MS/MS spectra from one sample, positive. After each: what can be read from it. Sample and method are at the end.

{"spectrum_id": "F1", "selected_ion_mz": 598.2127, "precursor_charge": "1+", "masses": [69.034, 79.055, 81.034, 85.029, 95.049, 97.029, 105.034, 109.029, 123.044, 127.039, 249.075, 267.086], "heights": [68, 45, 155, 83, 48, 97, 999, 94, 86, 65, 208, 172], "annotation": ["C4H5O+", "C6H7+", "C5H5O+", "C4H5O2+", "C6H7O+", "C5H5O2+", "C7H5O+", "C6H5O2+", "C7H7O2+", "C6H7O3+", "C13H13O5+", ""]}
Result: Level 3: C27H32O14 | [M+NH4]+ | O=C(OCC1OC(Oc2ccc(O)cc2COC(=O)C2(O)C(O)CCC(O)C2O)C(O)C(O)C1O)c1ccccc1 or isomer. Compound class: Organic oxygen compounds / Organooxygen compounds. CE 27.5.

{"spectrum_id": "F2", "selected_ion_mz": 598.2129, "precursor_charge": "1+", "masses": [69.034, 81.034, 85.029, 97.029, 105.034, 109.029, 119.049, 123.044, 127.039, 147.044, 148.047, 163.039, 249.075, 267.086], "heights": [61, 123, 91, 101, 999, 91, 58, 76, 76, 179, 58, 183, 149, 158], "annotation": ["C4H5O+", "C5H5O+", "C4H5O2+", "C5H5O2+", "C7H5O+", "C6H5O2+", "C8H7O+", "C7H7O2+", "C6H7O3+", "C9H7O2+", "", "C9H7O3+", "C13H13O5+", "C13H15O6+"]}
Result: Likely formula C27H32O14 ([M+NH4]+, ion C27H36NO14+). CE 27.5.

{"spectrum_id": "F3", "selected_ion_mz": 598.2704, "precursor_charge": "1+", "masses": [57.034, 85.029, 105.034, 105.070, 133.065, 137.060, 163.075, 165.091, 183.101, 257.138], "heights": [60, 58, 59, 251, 589, 999, 54, 309, 99, 567], "annotation": ["C3H5O+", "C4H5O2+", "C7H5O+", "C8H9+", "C9H9O+", "C8H9O2+", "C10H11O2+", "C10H13O2+", "C10H15O3+", "C13H21O5+"]}
Result: Likely formula C25H40O15 ([M+NH4]+, ion C25H44NO15+). CE 27.5.

{"spectrum_id": "F4", "selected_ion_mz": 598.3427, "precursor_charge": "1+", "masses": [57.034, 61.029, 67.055, 69.034, 81.034, 81.070, 85.029, 95.086, 97.029, 109.101, 117.055, 159.065, 341.231, 359.242], "heights": [346, 93, 122, 107, 112, 125, 146, 162, 136, 117, 952, 999, 168, 394], "annotation": ["C3H5O+", "C2H5O2+", "C5H7+", "C4H5O+", "C5H5O+", "C6H9+", "C4H5O2+", "C7H11+", "C5H5O2+", "C8H13+", "C5H9O3+", "C7H11O4+", "C19H33O5+", "C19H35O6+"]}
Result: Likely formula C27H48O13 ([M+NH4]+, ion C27H52NO13+). CE 27.5.

{"spectrum_id": "F5", "selected_ion_mz": 598.3429, "precursor_charge": "1+", "masses": [53.039, 57.034, 67.055, 81.034, 81.070, 95.086, 97.029, 109.029, 109.101, 117.055, 127.039, 247.081, 299.221, 317.232], "heights": [197, 399, 127, 402, 186, 187, 248, 586, 139, 999, 386, 176, 195, 330], "annotation": ["C4H5+", "C3H5O+", "C5H7+", "C5H5O+", "C6H9+", "C7H11+", "C5H5O2+", "C6H5O2+", "C8H13+", "C5H9O3+", "C6H7O3+", "C10H15O7+", "C17H31O4+", "C17H33O5+"]}
Result: Likely formula C27H48O13 ([M+NH4]+, ion C27H52NO13+). CE 27.5.

{"spectrum_id": "F6", "selected_ion_mz": 599.4050, "precursor_charge": "1+", "masses": [137.060], "heights": [999], "annotation": ["C8H9O2+"]}
Result: Composition C35H55N2O6+; not identified further. CE 27.5.

{"spectrum_id": "F7", "selected_ion_mz": 599.4093, "precursor_charge": "1+", "masses": [91.055, 93.070, 95.086, 105.070, 119.086, 123.080, 133.101, 145.101, 147.080, 157.101, 165.091, 203.143, 221.153, 599.409], "heights": [201, 341, 198, 420, 391, 217, 231, 252, 349, 222, 591, 211, 780, 999], "annotation": ["C7H7+", "C7H9+", "C7H11+", "C8H9+", "C9H11+", "C8H11O+", "C10H13+", "C11H13+", "C10H11O+", "C12H13+", "C10H13O2+", "C14H19O+", "C14H21O2+", "C40H55O4+ (precursor)"]}
Result: Composition C40H55O4+; not identified further. Likely class: Prenol lipids. CE 27.5.

{"spectrum_id": "F8", "selected_ion_mz": 600.2286, "precursor_charge": "1+", "masses": [81.034, 89.039, 105.034, 117.034, 122.036, 137.060, 145.028, 149.060, 159.080, 167.070, 177.054, 187.075, 249.111, 339.108], "heights": [73, 59, 250, 264, 44, 805, 767, 125, 46, 177, 999, 43, 94, 40], "annotation": ["C5H5O+", "C7H5+", "C7H5O+", "C8H5O+", "", "C8H9O2+", "C9H5O2+", "C9H9O2+", "C11H11O+", "C9H11O3+", "C10H9O3+", "C12H11O2+", "C14H17O4+", "C16H19O8+"]}
Result: Likely formula C27H34O14 ([M+NH4]+, ion C27H38NO14+). CE 27.5.

{"spectrum_id": "F9", "selected_ion_mz": 600.2286, "precursor_charge": "1+", "masses": [69.034, 85.029, 91.055, 97.029, 127.039, 145.049, 151.039, 259.096], "heights": [47, 230, 999, 63, 47, 48, 120, 70], "annotation": ["C4H5O+", "C4H5O2+", "C7H7+", "C5H5O2+", "C6H7O3+", "C6H9O4+", "C8H7O3+", "C15H15O4+"]}
Result: Likely formula C27H34O14 ([M+NH4]+, ion C27H38NO14+). CE 27.5.

{"spectrum_id": "F10", "selected_ion_mz": 600.2648, "precursor_charge": "1+", "masses": [129.070, 131.085, 157.065, 159.080, 161.096, 167.070, 171.080, 177.054, 187.075, 189.091, 204.078, 231.101, 249.112], "heights": [83, 98, 46, 181, 43, 44, 40, 44, 119, 54, 84, 49, 999], "annotation": ["C10H9+", "C10H11+", "C11H9O+", "C11H11O+", "C11H13O+", "C9H11O3+", "C12H11O+", "C10H9O3+", "C12H11O2+", "C12H13O2+", "", "C14H15O3+", "C14H17O4+"]}
Result: Likely formula C28H38O13 ([M+NH4]+, ion C28H42NO13+). Likely class: Lignan glycosides. CE 27.5.
Chance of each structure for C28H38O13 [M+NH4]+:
- Lyoniresinol 9'-glucoside, COc1cc(C2c3c(cc(OC)c(O)c3OC)CC(CO)C2COC2OC(CO)C(O)C(O)C2O)cc(OC)c1O, p=0.26
- Lyoniresinol 9-glucoside, COc1cc(C2c3c(cc(OC)c(O)c3OC)CC(COC3OC(CO)C(O)C(O)C3O)C2CO)cc(OC)c1O, p=0.07
- something else, p=0.67

{"spectrum_id": "F11", "selected_ion_mz": 600.2649, "precursor_charge": "1+", "masses": [129.070, 131.085, 137.060, 145.028, 159.080, 161.096, 167.070, 177.054, 187.075, 189.091, 204.078, 219.101, 231.101, 249.112], "heights": [77, 104, 51, 58, 185, 48, 61, 78, 133, 62, 93, 46, 52, 999], "annotation": ["C10H9+", "C10H11+", "C8H9O2+", "C9H5O2+", "C11H11O+", "C11H13O+", "C9H11O3+", "C10H9O3+", "C12H11O2+", "C12H13O2+", "", "C13H15O3+", "C14H15O3+", "C14H17O4+"]}
Result: Likely formula C28H38O13 ([M+NH4]+, ion C28H42NO13+). Likely class: Lignan glycosides. CE 27.5.
Chance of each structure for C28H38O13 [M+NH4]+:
- Lyoniresinol 9'-glucoside, COc1cc(C2c3c(cc(OC)c(O)c3OC)CC(CO)C2COC2OC(CO)C(O)C(O)C2O)cc(OC)c1O, p=0.26
- Lyoniresinol 9-glucoside, COc1cc(C2c3c(cc(OC)c(O)c3OC)CC(COC3OC(CO)C(O)C(O)C3O)C2CO)cc(OC)c1O, p=0.07
- something else, p=0.67

{"spectrum_id": "F12", "selected_ion_mz": 601.4228, "precursor_charge": "1+", "masses": [81.070, 91.055, 93.070, 95.086, 105.070, 107.086, 119.085, 131.085, 133.101, 145.101, 147.080, 157.101, 165.091, 221.153], "heights": [342, 392, 557, 357, 730, 398, 767, 293, 309, 479, 430, 361, 679, 999], "annotation": ["C6H9+", "C7H7+", "C7H9+", "C7H11+", "C8H9+", "C8H11+", "C9H11+", "C10H11+", "C10H13+", "C11H13+", "C10H11O+", "C12H13+", "C10H13O2+", "C14H21O2+"]}
Result: Composition C40H57O4+; not identified further. Likely class: Prenol lipids. CE 27.5.

{"spectrum_id": "F13", "selected_ion_mz": 602.2438, "precursor_charge": "1+", "masses": [69.034, 81.034, 85.029, 97.029, 105.034, 121.065, 123.044, 137.060, 149.060, 167.070, 177.054, 209.081, 227.091, 301.127], "heights": [72, 124, 83, 72, 812, 111, 98, 73, 153, 999, 363, 209, 338, 337], "annotation": ["C4H5O+", "C5H5O+", "C4H5O2+", "C5H5O2+", "C7H5O+", "C8H9O+", "C7H7O2+", "C8H9O2+", "C9H9O2+", "C9H11O3+", "C10H9O3+", "C11H13O4+", "C11H15O5+", ""]}
Result: Likely formula C27H36O14 ([M+NH4]+, ion C27H40NO14+). CE 27.5.

{"spectrum_id": "F14", "selected_ion_mz": 602.2442, "precursor_charge": "1+", "masses": [69.034, 81.034, 85.029, 97.029, 105.034, 121.065, 123.044, 149.060, 167.070, 177.054, 209.080, 227.091, 249.075, 301.128], "heights": [82, 141, 81, 93, 829, 113, 116, 213, 999, 380, 207, 391, 85, 383], "annotation": ["C4H5O+", "C5H5O+", "C4H5O2+", "C5H5O2+", "C7H5O+", "C8H9O+", "C7H7O2+", "C9H9O2+", "C9H11O3+", "C10H9O3+", "C11H13O4+", "C11H15O5+", "C13H13O5+", "C14H21O7+"]}
Result: Likely formula C27H36O14 ([M+NH4]+, ion C27H40NO14+). CE 27.5.

{"spectrum_id": "F15", "selected_ion_mz": 602.2595, "precursor_charge": "1+", "masses": [65.039, 110.036, 111.044, 121.028, 125.060, 137.059, 147.044, 153.054, 247.096, 253.085, 297.112, 325.106, 339.122, 357.132], "heights": [243, 262, 405, 251, 365, 290, 135, 999, 166, 197, 157, 550, 197, 527], "annotation": ["C5H5+", "C6H6O2+•", "C6H7O2+", "C7H5O2+", "C7H9O2+", "C8H9O2+", "C9H7O2+", "C8H9O3+", "C14H15O4+", "C16H13O3+", "C18H17O4+", "C19H17O5+", "C20H19O5+", "C20H21O6+"]}
Result: Likely formula C31H36O11 ([M+NH4]+, ion C31H40NO11+). CE 27.5.
Chance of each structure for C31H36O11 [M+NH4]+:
- buddlenol B, COc1cc(C(O)C(CO)Oc2c(OC)cc(C3Oc4c(OC)cc(C=CCO)cc4C3CO)cc2OC)ccc1O, p=0.19
- COC1=CC2(C=C(OC)C1=O)C(CO)C(c1ccc(O)c(OC)c1)OC2C(CO)Oc1ccc(C=CCO)cc1OC, p=0.04
- Hedyotol C, COc1cc(C(O)C(CO)Oc2c(OC)cc(C3OCC4C(c5ccc(O)c(OC)c5)OCC34)cc2OC)ccc1O, p=0.04
- something else, p=0.73

{"spectrum_id": "F16", "selected_ion_mz": 602.2595, "precursor_charge": "1+", "masses": [65.039, 110.036, 111.044, 121.028, 125.060, 137.059, 147.044, 153.054, 247.096, 253.085, 297.112, 325.106, 339.122, 357.132], "heights": [243, 262, 405, 251, 365, 290, 135, 999, 166, 197, 157, 550, 197, 527], "annotation": ["C5H5+", "C6H6O2+•", "C6H7O2+", "C7H5O2+", "C7H9O2+", "C8H9O2+", "C9H7O2+", "C8H9O3+", "C14H15O4+", "C16H13O3+", "C18H17O4+", "C19H17O5+", "C20H19O5+", "C20H21O6+"]}
Result: Likely formula C31H36O11 ([M+NH4]+, ion C31H40NO11+). CE 27.5.
Chance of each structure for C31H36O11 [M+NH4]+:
- buddlenol B, COc1cc(C(O)C(CO)Oc2c(OC)cc(C3Oc4c(OC)cc(C=CCO)cc4C3CO)cc2OC)ccc1O, p=0.19
- COC1=CC2(C=C(OC)C1=O)C(CO)C(c1ccc(O)c(OC)c1)OC2C(CO)Oc1ccc(C=CCO)cc1OC, p=0.04
- Hedyotol C, COc1cc(C(O)C(CO)Oc2c(OC)cc(C3OCC4C(c5ccc(O)c(OC)c5)OCC34)cc2OC)ccc1O, p=0.04
- something else, p=0.73

{"spectrum_id": "F17", "selected_ion_mz": 603.3878, "precursor_charge": "1+", "masses": [73.029, 81.070, 92.090, 95.086, 105.070, 107.086, 119.085, 133.101, 145.101, 175.148, 189.164, 453.335, 471.344, 603.388], "heights": [605, 101, 186, 120, 98, 94, 120, 103, 83, 98, 164, 214, 52, 999], "annotation": ["C3H5O2+", "C6H9+", "", "C7H11+", "C8H9+", "C8H11+", "C9H11+", "C10H13+", "C11H13+", "C13H19+", "C14H21+", "C30H45O3+", "", "C35H55O8+ (precursor)"]}
Result: Likely formula C35H54O8 ([M+H]+, ion C35H55O8+). Likely class: Prenol lipids. CE 27.5.
Chance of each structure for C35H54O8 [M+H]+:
- CC1(C(=O)O)CCC2(C)CCC3(C)C(=CC(=O)C4C5(C)CCC(OC6OCC(O)C(O)C6O)C(C)(C)C5CCC43C)C2C1 (in silico), p=0.10
- CC1(C)CCC2(C(=O)O)CCC3(C)C(=CC(=O)C4C5(C)CCC(OC6OCC(O)C(O)C6O)C(C)(C)C5CCC43C)C2C1 (in silico), p=0.03
- something else, p=0.87

{"spectrum_id": "F18", "selected_ion_mz": 604.2385, "precursor_charge": "1+", "masses": [69.034, 79.055, 81.034, 85.029, 95.050, 97.029, 105.034, 109.029, 123.044, 127.039, 137.060, 249.075, 267.086, 427.174], "heights": [76, 44, 184, 62, 52, 109, 999, 92, 76, 57, 780, 228, 102, 49], "annotation": ["C4H5O+", "C6H7+", "C5H5O+", "C4H5O2+", "C6H7O+", "C5H5O2+", "C7H5O+", "C6H5O2+", "C7H7O2+", "C6H7O3+", "C8H9O2+", "C13H13O5+", "C13H15O6+", ""]}
Result: Likely formula C30H34O12 ([M+NH4]+, ion C30H38NO12+). CE 27.5.

{"spectrum_id": "F19", "selected_ion_mz": 604.2387, "precursor_charge": "1+", "masses": [81.034, 105.034, 109.029, 122.036, 137.060, 249.075, 267.085], "heights": [60, 358, 45, 40, 999, 95, 46], "annotation": ["C5H5O+", "C7H5O+", "C6H5O2+", "", "C8H9O2+", "C13H13O5+", ""]}
Result: Likely formula C30H34O12 ([M+NH4]+, ion C30H38NO12+). CE 27.5.

{"spectrum_id": "F20", "selected_ion_mz": 605.4044, "precursor_charge": "1+", "masses": [81.070, 93.070, 95.086, 105.070, 107.086, 109.101, 119.086, 121.101, 133.101, 163.148, 189.163, 201.164, 203.179, 437.340], "heights": [591, 499, 999, 454, 846, 530, 744, 770, 631, 584, 661, 549, 530, 721], "annotation": ["C6H9+", "C7H9+", "C7H11+", "C8H9+", "C8H11+", "C8H13+", "C9H11+", "C9H13+", "C10H13+", "C12H19+", "C14H21+", "C15H21+", "C15H23+", "C30H45O2+"]}
Result: Likely formula C35H56O8 ([M+H]+, ion C35H57O8+). CE 27.5.

{"spectrum_id": "F21", "selected_ion_mz": 605.4048, "precursor_charge": "1+", "masses": [73.029, 81.070, 95.086, 105.070, 107.086, 119.086, 133.101, 147.116, 187.148, 189.163, 201.164, 203.179, 437.340, 559.398], "heights": [577, 182, 285, 176, 279, 256, 226, 181, 152, 249, 254, 153, 186, 999], "annotation": ["C3H5O2+", "C6H9+", "C7H11+", "C8H9+", "C8H11+", "C9H11+", "C10H13+", "C11H15+", "C14H19+", "C14H21+", "C15H21+", "C15H23+", "", "C34H55O6+"]}
Result: Likely formula C35H56O8 ([M+H]+, ion C35H57O8+). CE 27.5.

{"spectrum_id": "F22", "selected_ion_mz": 606.4361, "precursor_charge": "1+", "masses": [67.055, 69.070, 81.070, 93.070, 95.086, 107.086, 109.101, 121.101, 123.117, 137.132, 145.101, 213.163, 393.350, 439.356], "heights": [200, 143, 738, 130, 999, 163, 386, 113, 355, 489, 110, 145, 172, 751], "annotation": ["C5H7+", "C5H9+", "C6H9+", "C7H9+", "C7H11+", "C8H11+", "C8H13+", "C9H13+", "C9H15+", "C10H17+", "C11H13+", "C16H21+", "", "C30H47O2+"]}
Result: Likely formula C35H56O7 ([M+NH4]+, ion C35H60NO7+). CE 27.5.

{"spectrum_id": "F23", "selected_ion_mz": 606.4367, "precursor_charge": "1+", "masses": [81.070, 95.086, 107.086, 109.101, 119.086, 121.101, 135.117, 149.132, 189.163, 191.179, 201.164, 203.179, 205.195, 439.356], "heights": [417, 757, 464, 430, 322, 487, 363, 408, 335, 400, 509, 332, 381, 999], "annotation": ["C6H9+", "C7H11+", "C8H11+", "C8H13+", "C9H11+", "C9H13+", "C10H15+", "C11H17+", "C14H21+", "C14H23+", "C15H21+", "C15H23+", "C15H25+", "C30H47O2+"]}
Result: Likely formula C35H56O7 ([M+NH4]+, ion C35H60NO7+). CE 27.5.

{"spectrum_id": "F24", "selected_ion_mz": 610.2489, "precursor_charge": "1+", "masses": [69.034, 79.055, 81.034, 85.029, 95.049, 97.029, 105.034, 109.029, 123.044, 127.039, 249.075, 267.086], "heights": [70, 47, 145, 73, 62, 104, 999, 96, 83, 69, 200, 161], "annotation": ["C4H5O+", "C6H7+", "C5H5O+", "C4H5O2+", "C6H7O+", "C5H5O2+", "C7H5O+", "C6H5O2+", "C7H7O2+", "C6H7O3+", "C13H13O5+", ""]}
Result: Likely formula C29H36O13 ([M+NH4]+, ion C29H40NO13+). Likely class: Organooxygen compounds. CE 27.5.

{"spectrum_id": "F25", "selected_ion_mz": 610.2490, "precursor_charge": "1+", "masses": [69.034, 79.055, 81.034, 85.029, 95.049, 97.029, 105.034, 109.029, 123.044, 127.039, 249.075, 267.086], "heights": [72, 47, 158, 78, 62, 105, 999, 87, 89, 57, 203, 161], "annotation": ["C4H5O+", "C6H7+", "C5H5O+", "C4H5O2+", "C6H7O+", "C5H5O2+", "C7H5O+", "C6H5O2+", "C7H7O2+", "C6H7O3+", "C13H13O5+", "C13H15O6+"]}
Result: Likely formula C29H36O13 ([M+NH4]+, ion C29H40NO13+). Likely class: Organooxygen compounds. CE 27.5.

{"spectrum_id": "F26", "selected_ion_mz": 610.4314, "precursor_charge": "1+", "masses": [67.055, 79.055, 81.070, 83.050, 93.070, 95.086, 107.086, 111.044, 135.117, 163.112, 181.122, 315.180, 335.257, 575.394], "heights": [903, 551, 773, 437, 691, 416, 415, 999, 429, 638, 544, 675, 903, 464], "annotation": ["C5H7+", "C6H7+", "C6H9+", "C5H7O+", "C7H9+", "C7H11+", "C8H11+", "C6H7O2+", "C10H15+", "C11H15O+", "C11H17O2+", "C16H27O6+", "C21H35O3+", "C34H55O7+"]}
Result: Likely formula C34H56O8 ([M+NH4]+, ion C34H60NO8+). CE 27.5.

{"spectrum_id": "F27", "selected_ion_mz": 611.4668, "precursor_charge": "1+", "masses": [55.055, 67.055, 79.055, 81.070, 91.054, 93.070, 95.086, 105.070, 107.086, 119.086, 131.086, 133.101, 145.101, 611.466], "heights": [500, 981, 805, 910, 769, 896, 815, 861, 409, 654, 398, 548, 430, 999], "annotation": ["C4H7+", "C5H7+", "C6H7+", "C6H9+", "C7H7+", "C7H9+", "C7H11+", "C8H9+", "C8H11+", "C9H11+", "C10H11+", "C10H13+", "C11H13+", "C39H63O5+ (precursor)"]}
Result: Composition C39H63O5+; not identified further. CE 27.5.

{"spectrum_id": "F28", "selected_ion_mz": 612.3222, "precursor_charge": "1+", "masses": [79.055, 81.070, 83.050, 85.029, 91.055, 93.070, 95.086, 105.070, 107.086, 109.101, 119.085, 133.101, 217.158, 235.169], "heights": [583, 919, 527, 696, 513, 875, 551, 999, 749, 485, 723, 730, 596, 590], "annotation": ["C6H7+", "C6H9+", "C5H7O+", "C4H5O2+", "C7H7+", "C7H9+", "C7H11+", "C8H9+", "C8H11+", "C8H13+", "C9H11+", "C10H13+", "C15H21O+", "C15H23O2+"]}
Result: Likely formula C27H46O14 ([M+NH4]+, ion C27H50NO14+). CE 27.5.

{"spectrum_id": "F29", "selected_ion_mz": 612.4103, "precursor_charge": "1+", "masses": [55.055, 67.055, 69.071, 79.055, 81.034, 81.070, 91.055, 93.070, 95.049, 105.070, 119.086, 211.132, 285.169, 479.300], "heights": [412, 906, 410, 705, 680, 999, 879, 693, 396, 595, 472, 410, 397, 493], "annotation": ["C4H7+", "C5H7+", "C5H9+", "C6H7+", "C5H5O+", "C6H9+", "C7H7+", "C7H9+", "C6H7O+", "C8H9+", "C9H11+", "C12H19O3+", "C15H25O5+", "C27H43O7+"]}
Result: Best ion formula, uncertain: C33H58NO9+. CE 27.5.

{"spectrum_id": "F30", "selected_ion_mz": 613.4821, "precursor_charge": "1+", "masses": [55.055, 67.055, 69.071, 79.055, 81.070, 91.055, 93.070, 95.086, 105.070, 107.086, 109.102, 119.086, 145.101, 613.481], "heights": [277, 861, 289, 475, 817, 311, 503, 588, 364, 325, 341, 333, 322, 999], "annotation": ["C4H7+", "C5H7+", "C5H9+", "C6H7+", "C6H9+", "C7H7+", "C7H9+", "C7H11+", "C8H9+", "C8H11+", "C8H13+", "C9H11+", "C11H13+", "C39H65O5+ (precursor)"]}
Result: Likely formula C39H64O5 ([M+H]+, ion C39H65O5+). Likely class: Glycerolipids. CE 27.5.

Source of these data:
Study organism: Prunus persica
Mass spectrometer: Q Exactive
Title: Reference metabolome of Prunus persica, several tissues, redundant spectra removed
